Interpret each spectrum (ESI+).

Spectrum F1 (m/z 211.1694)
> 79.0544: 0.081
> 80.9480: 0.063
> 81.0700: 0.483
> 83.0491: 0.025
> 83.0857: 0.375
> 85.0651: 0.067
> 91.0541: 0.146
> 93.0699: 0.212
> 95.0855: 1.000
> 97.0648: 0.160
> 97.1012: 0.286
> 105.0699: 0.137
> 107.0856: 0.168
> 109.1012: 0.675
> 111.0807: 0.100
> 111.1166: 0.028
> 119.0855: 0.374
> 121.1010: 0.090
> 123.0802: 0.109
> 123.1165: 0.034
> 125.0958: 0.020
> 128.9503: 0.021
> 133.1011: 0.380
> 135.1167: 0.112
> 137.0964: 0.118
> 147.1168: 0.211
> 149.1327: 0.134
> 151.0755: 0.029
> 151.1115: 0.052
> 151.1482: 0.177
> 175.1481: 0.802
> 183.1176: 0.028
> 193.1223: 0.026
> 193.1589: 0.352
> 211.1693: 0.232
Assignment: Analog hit: 3-hydroxylauric acid | CCCCCCCCCC(O)CC(=O)O | [M+H-H2O]+ | delta +12.0000 | +C. That gives C13H23O2+. The formula is firmer than the structure. Eluted at 562 s.
Fragment ions: m/z 79.0544 C6H7+ (C7H16O2 lost); m/z 81.0700 C6H9+ (C7H14O2 lost); m/z 83.0491 C5H7O+ (C8H16O lost); m/z 83.0857 C6H11+ (C7H12O2 lost); m/z 85.0651 C5H9O+ (C8H14O lost); m/z 91.0541 C7H7+ (C6H16O2 lost); m/z 93.0699 C7H9+ (C6H14O2 lost); m/z 95.0855 C7H11+ (C6H12O2 lost); m/z 97.0648 C6H9O+ (C7H14O lost); m/z 97.1012 C7H13+ (C6H10O2 lost); m/z 105.0699 C8H9+ (C5H14O2 lost); m/z 107.0856 C8H11+ (C5H12O2 lost); m/z 109.1012 C8H13+ (C5H10O2 lost); m/z 111.0807 C7H11O+ (C6H12O lost); m/z 111.1166 C8H15+ (C5H8O2 lost); m/z 121.1010 C9H13+ (C4H10O2 lost); m/z 123.0802 C8H11O+ (C5H12O lost); m/z 123.1165 C9H15+ (C4H8O2 lost); m/z 125.0958 C8H13O+ (C5H10O lost); m/z 133.1011 C10H13+ (C3H10O2 lost); m/z 135.1167 C10H15+ (C3H8O2 lost); m/z 137.0964 C9H13O+ (C4H10O lost); m/z 147.1168 C11H15+ (C2H8O2 lost); m/z 149.1327 C11H17+ (C2H6O2 lost); m/z 151.1115 C10H15O+ (C3H8O lost); m/z 151.1482 C11H19+ (C2H4O2 lost); m/z 175.1481 C13H19+ (2 H2O lost); m/z 193.1589 C13H21O+ (H2O lost); m/z 211.1693 C13H23O2+ precursor

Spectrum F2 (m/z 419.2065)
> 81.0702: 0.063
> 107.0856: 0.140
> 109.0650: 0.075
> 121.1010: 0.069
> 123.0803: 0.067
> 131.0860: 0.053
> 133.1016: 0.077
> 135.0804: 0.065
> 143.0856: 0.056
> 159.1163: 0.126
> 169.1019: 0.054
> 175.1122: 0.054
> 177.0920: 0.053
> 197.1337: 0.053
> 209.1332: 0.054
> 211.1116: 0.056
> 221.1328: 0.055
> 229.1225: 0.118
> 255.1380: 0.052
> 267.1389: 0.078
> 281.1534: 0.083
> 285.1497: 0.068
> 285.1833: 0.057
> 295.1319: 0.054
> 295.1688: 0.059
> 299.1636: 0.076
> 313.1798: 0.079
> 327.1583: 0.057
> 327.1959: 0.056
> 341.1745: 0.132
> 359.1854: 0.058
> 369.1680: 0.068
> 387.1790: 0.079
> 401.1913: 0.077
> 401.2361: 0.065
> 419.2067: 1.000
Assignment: Composition C23H31O7+; not identified further. Likely class: Prenol lipids. Eluted at 563 s.
Fragment ions: m/z 81.0702 C6H9+; m/z 107.0856 C8H11+; m/z 109.0650 C7H9O+; m/z 121.1010 C9H13+; m/z 123.0803 C8H11O+; m/z 131.0860 C10H11+; m/z 133.1016 C10H13+; m/z 135.0804 C9H11O+; m/z 143.0856 C11H11+; m/z 159.1163 C12H15+; m/z 169.1019 C13H13+; m/z 175.1122 C12H15O+; m/z 177.0920 C11H13O2+; m/z 209.1332 C16H17+; m/z 211.1116 C15H15O+; m/z 221.1328 C17H17+ (C6H14O7 lost); m/z 229.1225 C15H17O2+ (C8H14O5 lost); m/z 255.1380 C17H19O2+ (C6H12O5 lost); m/z 267.1389 C18H19O2+ (C5H12O5 lost); m/z 281.1534 C19H21O2+ (C4H10O5 lost); m/z 295.1688 C20H23O2+ (C3H8O5 lost); m/z 299.1636 C19H23O3+ (C4H8O4 lost); m/z 313.1798 C20H25O3+ (C3H6O4 lost); m/z 327.1583 C20H23O4+ (C3H8O3 lost); m/z 327.1959 C21H27O3+ (C2H4O4 lost); m/z 341.1745 C21H25O4+ (C2H6O3 lost); m/z 359.1854 C21H27O5+ (C2H4O2 lost); m/z 387.1790 C22H27O6+ (CH4O lost); m/z 419.2067 C23H31O7+ precursor

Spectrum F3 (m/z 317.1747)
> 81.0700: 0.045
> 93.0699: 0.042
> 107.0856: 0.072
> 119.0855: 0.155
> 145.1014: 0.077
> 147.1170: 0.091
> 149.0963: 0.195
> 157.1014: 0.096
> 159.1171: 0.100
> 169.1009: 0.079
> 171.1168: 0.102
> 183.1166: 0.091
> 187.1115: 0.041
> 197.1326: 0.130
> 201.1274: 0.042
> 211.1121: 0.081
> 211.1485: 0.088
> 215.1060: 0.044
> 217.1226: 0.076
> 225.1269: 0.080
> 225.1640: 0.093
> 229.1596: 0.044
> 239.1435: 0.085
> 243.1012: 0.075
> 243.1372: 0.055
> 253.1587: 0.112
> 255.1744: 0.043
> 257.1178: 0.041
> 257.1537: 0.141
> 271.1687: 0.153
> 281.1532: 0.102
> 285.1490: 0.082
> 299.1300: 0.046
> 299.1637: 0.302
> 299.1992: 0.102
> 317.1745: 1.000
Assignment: Composition C19H25O4+; not identified further. Eluted at 563 s.
Fragment ions: m/z 81.0700 C6H9+; m/z 93.0699 C7H9+; m/z 107.0856 C8H11+; m/z 119.0855 C9H11+ (C10H14O4 lost); m/z 145.1014 C11H13+ (C8H12O4 lost); m/z 147.1170 C11H15+ (C8H10O4 lost); m/z 149.0963 C10H13O+ (C9H12O3 lost); m/z 157.1014 C12H13+ (C7H12O4 lost); m/z 159.1171 C12H15+ (C7H10O4 lost); m/z 169.1009 C13H13+ (C6H12O4 lost); m/z 171.1168 C13H15+ (C6H10O4 lost); m/z 183.1166 C14H15+ (C5H10O4 lost); m/z 187.1115 C13H15O+ (C6H10O3 lost); m/z 197.1326 C15H17+ (C4H8O4 lost); m/z 201.1274 C14H17O+ (C5H8O3 lost); m/z 211.1121 C15H15O+ (C4H10O3 lost); m/z 211.1485 C16H19+ (C3H6O4 lost); m/z 215.1060 C14H15O2+ (C5H10O2 lost); m/z 217.1226 C14H17O2+ (C5H8O2 lost); m/z 225.1269 C16H17O+ (C3H8O3 lost); m/z 225.1640 C17H21+ (C2H4O4 lost); m/z 229.1596 C16H21O+ (C3H4O3 lost); m/z 239.1435 C17H19O+ (C2H6O3 lost); m/z 243.1012 C15H15O3+ (C4H10O lost); m/z 243.1372 C16H19O2+ (C3H6O2 lost); m/z 253.1587 C18H21O+ (CH2O2 + H2O lost); m/z 255.1744 C18H23O+ (CH2O3 lost); m/z 257.1178 C16H17O3+ (C3H8O lost); m/z 257.1537 C17H21O2+ (C2H4O2 lost); m/z 271.1687 C18H23O2+ (CH2O2 lost); m/z 281.1532 C19H21O2+ (2 H2O lost); m/z 285.1490 C18H21O3+ (CH4O lost); m/z 299.1637 C19H23O3+ (H2O lost); m/z 317.1745 C19H25O4+ precursor

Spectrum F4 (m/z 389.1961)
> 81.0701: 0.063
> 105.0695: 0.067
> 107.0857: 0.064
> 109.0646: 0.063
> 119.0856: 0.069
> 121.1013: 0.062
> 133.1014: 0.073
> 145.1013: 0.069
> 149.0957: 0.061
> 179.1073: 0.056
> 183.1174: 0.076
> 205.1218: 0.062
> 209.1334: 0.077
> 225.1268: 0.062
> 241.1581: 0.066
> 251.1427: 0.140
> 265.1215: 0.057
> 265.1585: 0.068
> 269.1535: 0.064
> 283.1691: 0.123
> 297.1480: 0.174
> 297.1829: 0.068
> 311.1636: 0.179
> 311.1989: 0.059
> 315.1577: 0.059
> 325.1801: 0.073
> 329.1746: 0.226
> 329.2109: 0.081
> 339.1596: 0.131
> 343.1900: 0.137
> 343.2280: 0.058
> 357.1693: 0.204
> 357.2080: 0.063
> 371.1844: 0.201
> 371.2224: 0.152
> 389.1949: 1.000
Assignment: Composition C22H29O6+; not identified further. Eluted at 565 s.
Fragment ions: m/z 81.0701 C6H9+; m/z 105.0695 C8H9+; m/z 107.0857 C8H11+; m/z 109.0646 C7H9O+; m/z 119.0856 C9H11+; m/z 121.1013 C9H13+; m/z 133.1014 C10H13+; m/z 145.1013 C11H13+; m/z 149.0957 C10H13O+; m/z 179.1073 C11H15O2+; m/z 183.1174 C14H15+; m/z 205.1218 C13H17O2+ (C9H12O4 lost); m/z 209.1334 C16H17+ (C6H12O6 lost); m/z 225.1268 C16H17O+ (C6H12O5 lost); m/z 241.1581 C17H21O+ (C5H8O5 lost); m/z 251.1427 C18H19O+ (C4H10O5 lost); m/z 265.1585 C19H21O+ (C3H8O5 lost); m/z 269.1535 C18H21O2+ (C4H8O4 lost); m/z 283.1691 C19H23O2+ (C3H6O4 lost); m/z 297.1480 C19H21O3+ (C3H8O3 lost); m/z 311.1636 C20H23O3+ (C2H6O3 lost); m/z 325.1801 C21H25O3+ (CH2O2 + H2O lost); m/z 329.1746 C20H25O4+ (C2H4O2 lost); m/z 339.1596 C21H23O4+ (CH6O2 lost); m/z 343.1900 C21H27O4+ (CH2O2 lost); m/z 357.1693 C21H25O5+ (CH4O lost); m/z 371.1844 C22H27O5+ (H2O lost); m/z 389.1949 C22H29O6+ precursor

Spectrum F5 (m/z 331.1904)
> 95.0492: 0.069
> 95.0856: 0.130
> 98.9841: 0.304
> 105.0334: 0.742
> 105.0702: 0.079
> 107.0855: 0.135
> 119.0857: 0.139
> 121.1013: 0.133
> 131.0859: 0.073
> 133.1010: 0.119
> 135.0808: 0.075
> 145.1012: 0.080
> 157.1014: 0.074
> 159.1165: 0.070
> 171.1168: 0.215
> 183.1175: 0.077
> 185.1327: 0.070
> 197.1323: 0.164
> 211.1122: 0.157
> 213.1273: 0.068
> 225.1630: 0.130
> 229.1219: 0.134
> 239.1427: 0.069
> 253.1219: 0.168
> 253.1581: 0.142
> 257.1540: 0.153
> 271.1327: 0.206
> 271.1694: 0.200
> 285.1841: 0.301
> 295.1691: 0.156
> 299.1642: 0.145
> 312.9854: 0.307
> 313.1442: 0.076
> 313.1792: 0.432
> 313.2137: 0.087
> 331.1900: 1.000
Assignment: Composition C20H27O4+; not identified further. Eluted at 567 s.
Fragment ions: m/z 95.0492 C6H7O+; m/z 95.0856 C7H11+; m/z 105.0334 C7H5O+; m/z 105.0702 C8H9+; m/z 107.0855 C8H11+; m/z 119.0857 C9H11+; m/z 121.1013 C9H13+; m/z 131.0859 C10H11+; m/z 133.1010 C10H13+ (C10H14O4 lost); m/z 135.0808 C9H11O+ (C11H16O3 lost); m/z 145.1012 C11H13+ (C9H14O4 lost); m/z 157.1014 C12H13+ (C8H14O4 lost); m/z 159.1165 C12H15+ (C8H12O4 lost); m/z 171.1168 C13H15+ (C7H12O4 lost); m/z 183.1175 C14H15+ (C6H12O4 lost); m/z 185.1327 C14H17+ (C6H10O4 lost); m/z 197.1323 C15H17+ (C5H10O4 lost); m/z 211.1122 C15H15O+ (C5H12O3 lost); m/z 213.1273 C15H17O+ (C5H10O3 lost); m/z 225.1630 C17H21+ (C3H6O4 lost); m/z 229.1219 C15H17O2+ (C5H10O2 lost); m/z 239.1427 C17H19O+ (C3H8O3 lost); m/z 253.1219 C17H17O2+ (C3H10O2 lost); m/z 253.1581 C18H21O+ (C2H6O3 lost); m/z 257.1540 C17H21O2+ (C3H6O2 lost); m/z 271.1327 C17H19O3+ (C3H8O lost); m/z 271.1694 C18H23O2+ (C2H4O2 lost); m/z 285.1841 C19H25O2+ (CH2O2 lost); m/z 295.1691 C20H23O2+ (2 H2O lost); m/z 299.1642 C19H23O3+ (CH4O lost); m/z 313.1792 C20H25O3+ (H2O lost); m/z 331.1900 C20H27O4+ precursor

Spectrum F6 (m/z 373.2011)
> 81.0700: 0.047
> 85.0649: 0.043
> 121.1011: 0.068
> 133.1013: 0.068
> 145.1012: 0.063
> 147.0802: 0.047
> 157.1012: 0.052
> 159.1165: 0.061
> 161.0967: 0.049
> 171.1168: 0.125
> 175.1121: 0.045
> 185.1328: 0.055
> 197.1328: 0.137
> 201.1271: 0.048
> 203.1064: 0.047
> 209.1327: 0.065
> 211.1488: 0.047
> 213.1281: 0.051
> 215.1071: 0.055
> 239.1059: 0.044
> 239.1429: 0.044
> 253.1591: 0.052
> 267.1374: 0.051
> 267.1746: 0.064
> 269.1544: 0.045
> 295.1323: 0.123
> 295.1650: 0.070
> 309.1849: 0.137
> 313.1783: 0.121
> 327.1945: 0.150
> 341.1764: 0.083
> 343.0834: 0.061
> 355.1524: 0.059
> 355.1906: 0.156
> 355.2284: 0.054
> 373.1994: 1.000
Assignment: Composition C22H29O5+; not identified further. Eluted at 567 s.
Fragment ions: m/z 81.0700 C6H9+; m/z 85.0649 C5H9O+; m/z 121.1011 C9H13+; m/z 133.1013 C10H13+; m/z 145.1012 C11H13+; m/z 147.0802 C10H11O+; m/z 157.1012 C12H13+; m/z 159.1165 C12H15+; m/z 161.0967 C11H13O+; m/z 171.1168 C13H15+; m/z 175.1121 C12H15O+ (C10H14O4 lost); m/z 185.1328 C14H17+ (C8H12O5 lost); m/z 197.1328 C15H17+ (C7H12O5 lost); m/z 201.1271 C14H17O+ (C8H12O4 lost); m/z 203.1064 C13H15O2+ (C9H14O3 lost); m/z 209.1327 C16H17+ (C6H12O5 lost); m/z 211.1488 C16H19+ (C6H10O5 lost); m/z 213.1281 C15H17O+ (C7H12O4 lost); m/z 215.1071 C14H15O2+ (C8H14O3 lost); m/z 239.1059 C16H15O2+ (C6H14O3 lost); m/z 239.1429 C17H19O+ (C5H10O4 lost); m/z 253.1591 C18H21O+ (C4H8O4 lost); m/z 267.1374 C18H19O2+ (C4H10O3 lost); m/z 267.1746 C19H23O+ (C3H6O4 lost); m/z 269.1544 C18H21O2+ (C4H8O3 lost); m/z 295.1323 C19H19O3+ (C3H10O2 lost); m/z 309.1849 C21H25O2+ (CH2O2 + H2O lost); m/z 327.1945 C21H27O3+ (CH2O2 lost); m/z 355.1906 C22H27O4+ (H2O lost); m/z 373.1994 C22H29O5+ precursor

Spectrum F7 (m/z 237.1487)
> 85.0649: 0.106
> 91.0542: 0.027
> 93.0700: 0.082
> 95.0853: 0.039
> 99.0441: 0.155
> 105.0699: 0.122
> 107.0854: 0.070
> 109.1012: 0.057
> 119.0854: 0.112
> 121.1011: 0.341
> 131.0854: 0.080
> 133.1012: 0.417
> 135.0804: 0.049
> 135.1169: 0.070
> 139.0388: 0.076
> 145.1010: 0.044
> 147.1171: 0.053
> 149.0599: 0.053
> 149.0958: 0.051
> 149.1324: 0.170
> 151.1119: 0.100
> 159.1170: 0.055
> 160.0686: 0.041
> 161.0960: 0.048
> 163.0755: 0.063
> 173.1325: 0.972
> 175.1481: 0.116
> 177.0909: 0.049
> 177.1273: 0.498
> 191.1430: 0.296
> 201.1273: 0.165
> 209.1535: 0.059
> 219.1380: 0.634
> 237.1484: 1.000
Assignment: Ion C14H21O3+, likely [M+H]+ of C14H20O3; structure open. Eluted at 568 s.
Fragment ions: m/z 85.0649 C5H9O+ (C9H12O2 lost); m/z 93.0700 C7H9+ (C7H12O3 lost); m/z 99.0441 C5H7O2+ (C9H14O lost); m/z 105.0699 C8H9+ (C6H12O3 lost); m/z 107.0854 C8H11+ (C6H10O3 lost); m/z 109.1012 C8H13+ (C6H8O3 lost); m/z 119.0854 C9H11+ (C5H10O3 lost); m/z 121.1011 C9H13+ (C5H8O3 lost); m/z 131.0854 C10H11+ (C4H10O3 lost); m/z 133.1012 C10H13+ (C4H8O3 lost); m/z 135.0804 C9H11O+ (C5H10O2 lost); m/z 135.1169 C10H15+ (C4H6O3 lost); m/z 139.0388 C7H7O3+ (C7H14 lost); m/z 145.1010 C11H13+ (C3H8O3 lost); m/z 147.1171 C11H15+ (C3H6O3 lost); m/z 149.0599 C9H9O2+ (C5H12O lost); m/z 149.0958 C10H13O+ (C4H8O2 lost); m/z 149.1324 C11H17+ (C3H4O3 lost); m/z 151.1119 C10H15O+ (C4H6O2 lost); m/z 159.1170 C12H15+ (C2H6O3 lost); m/z 161.0960 C11H13O+ (C3H8O2 lost); m/z 163.0755 C10H11O2+ (C4H10O lost); m/z 173.1325 C13H17+ (CH2O2 + H2O lost); m/z 175.1481 C13H19+ (CH2O3 lost); m/z 177.0909 C11H13O2+ (C3H8O lost); m/z 177.1273 C12H17O+ (C2H4O2 lost); m/z 191.1430 C13H19O+ (CH2O2 lost); m/z 201.1273 C14H17O+ (2 H2O lost); m/z 209.1535 C13H21O2+ (CO lost); m/z 219.1380 C14H19O2+ (H2O lost); m/z 237.1484 C14H21O3+ precursor

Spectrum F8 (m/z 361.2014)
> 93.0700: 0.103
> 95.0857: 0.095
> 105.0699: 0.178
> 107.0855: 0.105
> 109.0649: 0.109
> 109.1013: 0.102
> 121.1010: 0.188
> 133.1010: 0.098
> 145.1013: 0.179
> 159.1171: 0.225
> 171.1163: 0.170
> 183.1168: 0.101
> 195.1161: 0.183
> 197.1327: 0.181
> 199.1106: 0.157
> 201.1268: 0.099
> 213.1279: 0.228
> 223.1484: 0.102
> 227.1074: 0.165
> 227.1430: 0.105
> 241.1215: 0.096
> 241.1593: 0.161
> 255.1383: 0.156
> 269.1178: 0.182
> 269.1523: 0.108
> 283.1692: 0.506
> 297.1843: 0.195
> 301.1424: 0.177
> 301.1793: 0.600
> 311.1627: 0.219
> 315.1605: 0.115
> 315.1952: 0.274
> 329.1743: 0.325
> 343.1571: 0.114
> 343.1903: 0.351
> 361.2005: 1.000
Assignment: Composition C21H29O5+; not identified further. Eluted at 569 s.
Fragment ions: m/z 93.0700 C7H9+; m/z 95.0857 C7H11+; m/z 105.0699 C8H9+; m/z 107.0855 C8H11+; m/z 109.0649 C7H9O+; m/z 109.1013 C8H13+; m/z 121.1010 C9H13+; m/z 133.1010 C10H13+; m/z 145.1013 C11H13+; m/z 159.1171 C12H15+; m/z 171.1163 C13H15+ (C8H14O5 lost); m/z 183.1168 C14H15+ (C7H14O5 lost); m/z 195.1161 C15H15+ (C6H14O5 lost); m/z 197.1327 C15H17+ (C6H12O5 lost); m/z 201.1268 C14H17O+ (C7H12O4 lost); m/z 213.1279 C15H17O+ (C6H12O4 lost); m/z 223.1484 C17H19+ (C4H10O5 lost); m/z 227.1074 C15H15O2+ (C6H14O3 lost); m/z 227.1430 C16H19O+ (C5H10O4 lost); m/z 241.1215 C16H17O2+ (C5H12O3 lost); m/z 241.1593 C17H21O+ (C4H8O4 lost); m/z 255.1383 C17H19O2+ (C4H10O3 lost); m/z 283.1692 C19H23O2+ (C2H6O3 lost); m/z 297.1843 C20H25O2+ (CH2O2 + H2O lost); m/z 301.1424 C18H21O4+ (C3H8O lost); m/z 301.1793 C19H25O3+ (C2H4O2 lost); m/z 315.1952 C20H27O3+ (CH2O2 lost); m/z 329.1743 C20H25O4+ (CH4O lost); m/z 343.1903 C21H27O4+ (H2O lost); m/z 361.2005 C21H29O5+ precursor

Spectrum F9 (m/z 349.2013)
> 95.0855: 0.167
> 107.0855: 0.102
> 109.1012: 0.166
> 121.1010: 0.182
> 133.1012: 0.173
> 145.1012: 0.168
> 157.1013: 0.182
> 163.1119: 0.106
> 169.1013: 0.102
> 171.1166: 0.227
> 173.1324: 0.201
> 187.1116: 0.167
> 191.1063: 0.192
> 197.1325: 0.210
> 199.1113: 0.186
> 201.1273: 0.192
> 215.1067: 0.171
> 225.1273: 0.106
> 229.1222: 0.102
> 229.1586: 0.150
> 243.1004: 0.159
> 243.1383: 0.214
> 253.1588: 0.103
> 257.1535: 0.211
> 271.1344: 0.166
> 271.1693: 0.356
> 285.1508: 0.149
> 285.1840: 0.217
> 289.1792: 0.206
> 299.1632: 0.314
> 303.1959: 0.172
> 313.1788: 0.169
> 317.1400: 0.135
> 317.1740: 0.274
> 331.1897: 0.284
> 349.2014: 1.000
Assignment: Composition C20H29O5+; not identified further. Eluted at 570 s.
Fragment ions: m/z 95.0855 C7H11+; m/z 107.0855 C8H11+; m/z 109.1012 C8H13+; m/z 121.1010 C9H13+; m/z 133.1012 C10H13+; m/z 145.1012 C11H13+; m/z 157.1013 C12H13+ (C8H16O5 lost); m/z 163.1119 C11H15O+ (C9H14O4 lost); m/z 169.1013 C13H13+ (C7H16O5 lost); m/z 171.1166 C13H15+ (C7H14O5 lost); m/z 173.1324 C13H17+ (C7H12O5 lost); m/z 187.1116 C13H15O+ (C7H14O4 lost); m/z 191.1063 C12H15O2+ (C8H14O3 lost); m/z 197.1325 C15H17+ (C5H12O5 lost); m/z 199.1113 C14H15O+ (C6H14O4 lost); m/z 201.1273 C14H17O+ (C6H12O4 lost); m/z 215.1067 C14H15O2+ (C6H14O3 lost); m/z 229.1222 C15H17O2+ (C5H12O3 lost); m/z 229.1586 C16H21O+ (C4H8O4 lost); m/z 243.1383 C16H19O2+ (C4H10O3 lost); m/z 253.1588 C18H21O+ (C2H8O4 lost); m/z 257.1535 C17H21O2+ (C3H8O3 lost); m/z 271.1693 C18H23O2+ (C2H6O3 lost); m/z 285.1840 C19H25O2+ (CH2O2 + H2O lost); m/z 289.1792 C18H25O3+ (C2H4O2 lost); m/z 299.1632 C19H23O3+ (CH6O2 lost); m/z 303.1959 C19H27O3+ (CH2O2 lost); m/z 313.1788 C20H25O3+ (2 H2O lost); m/z 317.1740 C19H25O4+ (CH4O lost); m/z 331.1897 C20H27O4+ (H2O lost); m/z 349.2014 C20H29O5+ precursor

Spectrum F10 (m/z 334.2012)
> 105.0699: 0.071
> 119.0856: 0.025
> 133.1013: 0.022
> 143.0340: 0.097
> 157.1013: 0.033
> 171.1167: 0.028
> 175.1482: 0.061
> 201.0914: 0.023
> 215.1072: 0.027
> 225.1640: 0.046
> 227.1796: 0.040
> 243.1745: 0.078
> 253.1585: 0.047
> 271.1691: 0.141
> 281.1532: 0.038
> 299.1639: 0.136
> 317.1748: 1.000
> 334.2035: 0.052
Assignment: Ion C19H28NO4+, likely [M+NH4]+ of C19H24O4; structure open. Eluted at 570 s.
Fragment ions: m/z 105.0699 C8H9+; m/z 143.0340 C6H7O4+ (C13H21N lost); m/z 175.1482 C13H19+ (C6H9NO4 lost); m/z 225.1640 C17H21+ (C2H7NO4 lost); m/z 227.1796 C17H23+ (C2H5NO4 lost); m/z 243.1745 C17H23O+ (C2H5NO3 lost); m/z 253.1585 C18H21O+ (CH7NO3 lost); m/z 271.1691 C18H23O2+ (CH5NO2 lost); m/z 299.1639 C19H23O3+ (H2O + NH3 lost); m/z 317.1748 C19H25O4+ (NH3 lost); m/z 334.2035 C19H28NO4+ precursor

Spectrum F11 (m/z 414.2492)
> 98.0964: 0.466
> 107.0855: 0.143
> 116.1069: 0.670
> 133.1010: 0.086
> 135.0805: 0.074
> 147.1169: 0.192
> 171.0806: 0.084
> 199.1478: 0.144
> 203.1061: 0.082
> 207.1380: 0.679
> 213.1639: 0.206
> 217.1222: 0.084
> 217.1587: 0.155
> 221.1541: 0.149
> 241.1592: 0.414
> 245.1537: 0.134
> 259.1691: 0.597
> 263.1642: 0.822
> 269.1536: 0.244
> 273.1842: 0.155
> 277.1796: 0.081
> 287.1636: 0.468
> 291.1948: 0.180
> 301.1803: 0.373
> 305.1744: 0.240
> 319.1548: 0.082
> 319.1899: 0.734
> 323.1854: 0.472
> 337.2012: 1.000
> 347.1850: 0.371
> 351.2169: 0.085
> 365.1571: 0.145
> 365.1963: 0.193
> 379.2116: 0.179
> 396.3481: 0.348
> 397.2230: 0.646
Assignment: Composition C21H36NO7+; not identified further. Eluted at 571 s.
Fragment ions: m/z 107.0855 C8H11+; m/z 133.1010 C10H13+; m/z 135.0805 C9H11O+; m/z 147.1169 C11H15+; m/z 171.0806 C12H11O+; m/z 199.1478 C15H19+; m/z 203.1061 C13H15O2+; m/z 207.1380 C13H19O2+; m/z 213.1639 C16H21+; m/z 217.1222 C14H17O2+ (C7H19NO5 lost); m/z 217.1587 C15H21O+ (C6H15NO6 lost); m/z 221.1541 C14H21O2+ (C7H15NO5 lost); m/z 263.1642 C16H23O3+ (C5H13NO4 lost); m/z 269.1536 C18H21O2+ (C3H15NO5 lost); m/z 273.1842 C18H25O2+ (C3H11NO5 lost); m/z 277.1796 C17H25O3+ (C4H11NO4 lost); m/z 287.1636 C18H23O3+ (C3H13NO4 lost); m/z 291.1948 C18H27O3+ (C3H9NO4 lost); m/z 301.1803 C19H25O3+ (C2H11NO4 lost); m/z 305.1744 C18H25O4+ (C3H11NO3 lost); m/z 319.1548 C18H23O5+ (C3H13NO2 lost); m/z 319.1899 C19H27O4+ (C2H9NO3 lost); m/z 323.1854 C18H27O5+ (C3H9NO2 lost); m/z 337.2012 C19H29O5+ (C2H7NO2 lost); m/z 347.1850 C20H27O5+ (CH9NO2 lost); m/z 351.2169 C20H31O5+ (CH5NO2 lost); m/z 365.1963 C20H29O6+ (CH7NO lost); m/z 379.2116 C21H31O6+ (H2O + NH3 lost); m/z 397.2230 C21H33O7+ (NH3 lost)

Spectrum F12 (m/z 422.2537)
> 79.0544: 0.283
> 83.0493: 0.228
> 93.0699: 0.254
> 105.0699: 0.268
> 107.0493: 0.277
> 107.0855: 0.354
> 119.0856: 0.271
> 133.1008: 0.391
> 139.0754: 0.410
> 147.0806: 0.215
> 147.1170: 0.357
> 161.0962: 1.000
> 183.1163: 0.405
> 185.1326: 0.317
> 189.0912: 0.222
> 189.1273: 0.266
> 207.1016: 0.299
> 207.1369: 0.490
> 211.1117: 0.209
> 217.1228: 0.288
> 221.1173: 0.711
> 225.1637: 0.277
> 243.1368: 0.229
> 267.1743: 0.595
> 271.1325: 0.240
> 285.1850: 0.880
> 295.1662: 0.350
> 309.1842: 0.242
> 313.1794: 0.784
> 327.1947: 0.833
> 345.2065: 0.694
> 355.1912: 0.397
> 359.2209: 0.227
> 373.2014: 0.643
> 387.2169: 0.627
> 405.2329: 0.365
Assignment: Ion C23H36NO6+, likely [M+NH4]+ of C23H32O6; structure open. Eluted at 573 s.
Fragment ions: m/z 79.0544 C6H7+; m/z 83.0493 C5H7O+; m/z 93.0699 C7H9+; m/z 105.0699 C8H9+; m/z 107.0493 C7H7O+; m/z 107.0855 C8H11+; m/z 119.0856 C9H11+; m/z 133.1008 C10H13+; m/z 139.0754 C8H11O2+; m/z 147.0806 C10H11O+; m/z 147.1170 C11H15+; m/z 161.0962 C11H13O+; m/z 183.1163 C14H15+; m/z 185.1326 C14H17+; m/z 189.0912 C12H13O2+; m/z 189.1273 C13H17O+; m/z 207.1016 C12H15O3+; m/z 211.1117 C15H15O+; m/z 217.1228 C14H17O2+; m/z 221.1173 C13H17O3+; m/z 225.1637 C17H21+ (C6H15NO6 lost); m/z 285.1850 C19H25O2+ (C4H11NO4 lost); m/z 309.1842 C21H25O2+ (C2H11NO4 lost); m/z 313.1794 C20H25O3+ (C3H11NO3 lost); m/z 327.1947 C21H27O3+ (C2H9NO3 lost); m/z 345.2065 C21H29O4+ (C2H7NO2 lost); m/z 355.1912 C22H27O4+ (CH9NO2 lost); m/z 359.2209 C22H31O4+ (CH5NO2 lost); m/z 373.2014 C22H29O5+ (CH7NO lost); m/z 387.2169 C23H31O5+ (H2O + NH3 lost)

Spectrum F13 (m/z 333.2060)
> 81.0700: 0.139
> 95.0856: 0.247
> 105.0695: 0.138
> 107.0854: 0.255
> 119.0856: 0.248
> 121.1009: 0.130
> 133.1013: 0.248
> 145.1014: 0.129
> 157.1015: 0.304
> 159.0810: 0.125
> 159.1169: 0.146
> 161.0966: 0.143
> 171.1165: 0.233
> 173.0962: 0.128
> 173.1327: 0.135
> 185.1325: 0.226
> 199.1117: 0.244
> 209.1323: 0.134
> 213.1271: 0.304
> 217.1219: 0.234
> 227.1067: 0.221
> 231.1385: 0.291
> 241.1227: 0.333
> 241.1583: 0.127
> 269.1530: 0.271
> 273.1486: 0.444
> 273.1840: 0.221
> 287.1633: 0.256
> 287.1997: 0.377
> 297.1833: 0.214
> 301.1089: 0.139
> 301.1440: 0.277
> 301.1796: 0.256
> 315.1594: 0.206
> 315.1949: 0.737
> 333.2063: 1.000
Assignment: Composition C20H29O4+; not identified further. Eluted at 573 s.
Fragment ions: m/z 81.0700 C6H9+; m/z 95.0856 C7H11+; m/z 105.0695 C8H9+; m/z 107.0854 C8H11+; m/z 119.0856 C9H11+; m/z 121.1009 C9H13+; m/z 133.1013 C10H13+; m/z 145.1014 C11H13+ (C9H16O4 lost); m/z 157.1015 C12H13+ (C8H16O4 lost); m/z 159.0810 C11H11O+ (C9H18O3 lost); m/z 159.1169 C12H15+ (C8H14O4 lost); m/z 161.0966 C11H13O+ (C9H16O3 lost); m/z 171.1165 C13H15+ (C7H14O4 lost); m/z 173.0962 C12H13O+ (C8H16O3 lost); m/z 173.1327 C13H17+ (C7H12O4 lost); m/z 185.1325 C14H17+ (C6H12O4 lost); m/z 199.1117 C14H15O+ (C6H14O3 lost); m/z 213.1271 C15H17O+ (C5H12O3 lost); m/z 217.1219 C14H17O2+ (C6H12O2 lost); m/z 231.1385 C15H19O2+ (C5H10O2 lost); m/z 241.1583 C17H21O+ (C3H8O3 lost); m/z 269.1530 C18H21O2+ (C2H8O2 lost); m/z 273.1486 C17H21O3+ (C3H8O lost); m/z 273.1840 C18H25O2+ (C2H4O2 lost); m/z 287.1633 C18H23O3+ (C2H6O lost); m/z 287.1997 C19H27O2+ (CH2O2 lost); m/z 301.1796 C19H25O3+ (CH4O lost); m/z 315.1949 C20H27O3+ (H2O lost); m/z 333.2063 C20H29O4+ precursor

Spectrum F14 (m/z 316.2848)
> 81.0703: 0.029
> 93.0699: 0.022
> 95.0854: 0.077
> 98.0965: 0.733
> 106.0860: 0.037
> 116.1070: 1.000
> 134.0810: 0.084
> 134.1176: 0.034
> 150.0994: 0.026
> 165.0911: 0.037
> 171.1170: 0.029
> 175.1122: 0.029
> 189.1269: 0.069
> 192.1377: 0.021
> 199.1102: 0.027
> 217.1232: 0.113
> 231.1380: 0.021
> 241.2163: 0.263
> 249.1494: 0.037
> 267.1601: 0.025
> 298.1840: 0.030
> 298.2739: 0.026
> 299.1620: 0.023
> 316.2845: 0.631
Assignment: Ion C18H38NO3+, likely [M+H]+ of C18H37NO3; structure open. Likely class: Fatty Acyls. Eluted at 574 s.
Structure candidates for C18H37NO3 [M+H]+, most likely first: 0.24 N,N-bis(2-hydroxypropyl)dodecanamide, CCCCCCCCCCCC(=O)N(CC(C)O)CC(C)O; 0.76 not listed
Fragment ions: m/z 95.0854 C7H11+; m/z 98.0965 C6H12N+; m/z 116.1070 C6H14NO+; m/z 134.0810 C5H12NO3+ (C13H26 lost); m/z 241.2163 C15H29O2+ (C3H9NO lost); m/z 316.2845 C18H38NO3+ precursor

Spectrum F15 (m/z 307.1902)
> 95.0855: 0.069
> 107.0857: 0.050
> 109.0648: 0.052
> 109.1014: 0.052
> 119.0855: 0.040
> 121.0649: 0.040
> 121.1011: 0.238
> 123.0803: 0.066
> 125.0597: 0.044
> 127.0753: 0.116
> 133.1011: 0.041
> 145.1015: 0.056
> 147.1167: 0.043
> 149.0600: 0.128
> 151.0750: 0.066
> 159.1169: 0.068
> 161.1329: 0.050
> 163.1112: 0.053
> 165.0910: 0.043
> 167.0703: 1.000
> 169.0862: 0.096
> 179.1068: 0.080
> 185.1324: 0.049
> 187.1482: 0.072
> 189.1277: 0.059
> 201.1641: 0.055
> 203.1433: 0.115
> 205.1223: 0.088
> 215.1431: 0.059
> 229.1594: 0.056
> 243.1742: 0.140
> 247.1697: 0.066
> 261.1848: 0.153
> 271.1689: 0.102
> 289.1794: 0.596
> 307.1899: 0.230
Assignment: Composition C18H27O4+; not identified further. Eluted at 578 s.
Fragment ions: m/z 95.0855 C7H11+; m/z 107.0857 C8H11+; m/z 109.0648 C7H9O+ (C11H18O3 lost); m/z 109.1014 C8H13+ (C10H14O4 lost); m/z 119.0855 C9H11+ (C9H16O4 lost); m/z 121.1011 C9H13+ (C9H14O4 lost); m/z 123.0803 C8H11O+ (C10H16O3 lost); m/z 125.0597 C7H9O2+ (C11H18O2 lost); m/z 127.0753 C7H11O2+ (C11H16O2 lost); m/z 133.1011 C10H13+ (C8H14O4 lost); m/z 145.1015 C11H13+ (C7H14O4 lost); m/z 147.1167 C11H15+ (C7H12O4 lost); m/z 149.0600 C9H9O2+ (C9H18O2 lost); m/z 151.0750 C9H11O2+ (C9H16O2 lost); m/z 159.1169 C12H15+ (C6H12O4 lost); m/z 161.1329 C12H17+ (C6H10O4 lost); m/z 163.1112 C11H15O+ (C7H12O3 lost); m/z 165.0910 C10H13O2+ (C8H14O2 lost); m/z 167.0703 C9H11O3+ (C9H16O lost); m/z 169.0862 C9H13O3+ (C9H14O lost); m/z 179.1068 C11H15O2+ (C7H12O2 lost); m/z 185.1324 C14H17+ (C4H10O4 lost); m/z 187.1482 C14H19+ (C4H8O4 lost); m/z 189.1277 C13H17O+ (C5H10O3 lost); m/z 201.1641 C15H21+ (C3H6O4 lost); m/z 203.1433 C14H19O+ (C4H8O3 lost); m/z 205.1223 C13H17O2+ (C5H10O2 lost); m/z 215.1431 C15H19O+ (C3H8O3 lost); m/z 229.1594 C16H21O+ (C2H6O3 lost); m/z 243.1742 C17H23O+ (CH2O2 + H2O lost); m/z 247.1697 C16H23O2+ (C2H4O2 lost); m/z 261.1848 C17H25O2+ (CH2O2 lost); m/z 271.1689 C18H23O2+ (2 H2O lost); m/z 289.1794 C18H25O3+ (H2O lost); m/z 307.1899 C18H27O4+ precursor

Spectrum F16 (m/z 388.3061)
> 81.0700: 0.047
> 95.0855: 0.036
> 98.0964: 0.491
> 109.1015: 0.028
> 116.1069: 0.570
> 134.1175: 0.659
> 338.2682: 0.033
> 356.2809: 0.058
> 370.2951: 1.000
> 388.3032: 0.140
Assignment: Ion C21H42NO5+, likely [M+H]+ of C21H41NO5; structure open. Eluted at 578 s.
Fragment ions: m/z 81.0700 C6H9+; m/z 98.0964 C6H12N+; m/z 116.1069 C6H14NO+; m/z 134.1175 C6H16NO2+; m/z 356.2809 C20H38NO4+ (CH4O lost); m/z 370.2951 C21H40NO4+ (H2O lost); m/z 388.3032 C21H42NO5+ precursor

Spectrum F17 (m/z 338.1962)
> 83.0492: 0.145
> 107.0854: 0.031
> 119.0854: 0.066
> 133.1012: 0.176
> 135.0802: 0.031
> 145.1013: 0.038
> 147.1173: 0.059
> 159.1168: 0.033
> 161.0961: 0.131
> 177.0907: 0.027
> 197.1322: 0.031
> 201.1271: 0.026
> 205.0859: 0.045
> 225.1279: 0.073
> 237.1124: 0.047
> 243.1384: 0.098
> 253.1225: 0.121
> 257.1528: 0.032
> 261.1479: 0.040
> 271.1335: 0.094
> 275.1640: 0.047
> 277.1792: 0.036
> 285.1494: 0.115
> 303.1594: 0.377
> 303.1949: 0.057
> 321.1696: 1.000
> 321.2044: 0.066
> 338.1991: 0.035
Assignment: Ion C18H28NO5+, likely [M+NH4]+ of C18H24O5; structure open. Eluted at 579 s.
Fragment ions: m/z 83.0492 C5H7O+; m/z 119.0854 C9H11+; m/z 133.1012 C10H13+; m/z 147.1173 C11H15+ (C7H13NO5 lost); m/z 161.0961 C11H13O+ (C7H15NO4 lost); m/z 205.0859 C12H13O3+ (C6H15NO2 lost); m/z 225.1279 C16H17O+ (C2H11NO4 lost); m/z 237.1124 C13H17O4+ (C5H11NO lost); m/z 243.1384 C16H19O2+ (C2H9NO3 lost); m/z 253.1225 C17H17O2+ (CH11NO3 lost); m/z 271.1335 C17H19O3+ (CH9NO2 lost); m/z 275.1640 C17H23O3+ (CH5NO2 lost); m/z 285.1494 C18H21O3+ (2 H2O + NH3 lost); m/z 303.1594 C18H23O4+ (H2O + NH3 lost); m/z 321.1696 C18H25O5+ (NH3 lost); m/z 338.1991 C18H28NO5+ precursor

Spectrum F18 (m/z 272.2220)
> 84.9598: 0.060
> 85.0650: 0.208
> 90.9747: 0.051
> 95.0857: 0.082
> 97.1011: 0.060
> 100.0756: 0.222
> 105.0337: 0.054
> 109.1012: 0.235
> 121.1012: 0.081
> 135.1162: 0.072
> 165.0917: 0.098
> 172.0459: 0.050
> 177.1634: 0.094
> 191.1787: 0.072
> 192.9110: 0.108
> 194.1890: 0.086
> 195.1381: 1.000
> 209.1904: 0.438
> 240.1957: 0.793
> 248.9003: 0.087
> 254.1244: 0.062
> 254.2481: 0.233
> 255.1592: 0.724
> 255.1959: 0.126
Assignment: Composition C15H30NO3+; not identified further. Eluted at 579 s.
Fragment ions: m/z 85.0650 C5H9O+ (C10H21NO2 lost); m/z 95.0857 C7H11+ (C8H19NO3 lost); m/z 97.1011 C7H13+ (C8H17NO3 lost); m/z 100.0756 C5H10NO+ (C10H20O2 lost); m/z 105.0337 C7H5O+ (C8H25NO2 lost); m/z 109.1012 C8H13+ (C7H17NO3 lost); m/z 121.1012 C9H13+ (C6H17NO3 lost); m/z 135.1162 C10H15+ (C5H15NO3 lost); m/z 177.1634 C13H21+ (C2H9NO3 lost); m/z 191.1787 C14H23+ (CH7NO3 lost); m/z 195.1381 C12H19O2+ (C3H11NO lost); m/z 209.1904 C14H25O+ (CH5NO2 lost); m/z 240.1957 C14H26NO2+ (CH4O lost); m/z 255.1959 C15H27O3+ (NH3 lost)

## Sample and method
Source given for the study: environmental samples
Mass spectrometer: Q Exactive
Sample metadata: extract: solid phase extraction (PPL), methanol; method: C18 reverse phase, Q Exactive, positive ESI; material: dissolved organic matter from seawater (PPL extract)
Title: Lab ETNP 2017 and 2018
Keywords: DOM, marine metabolomes
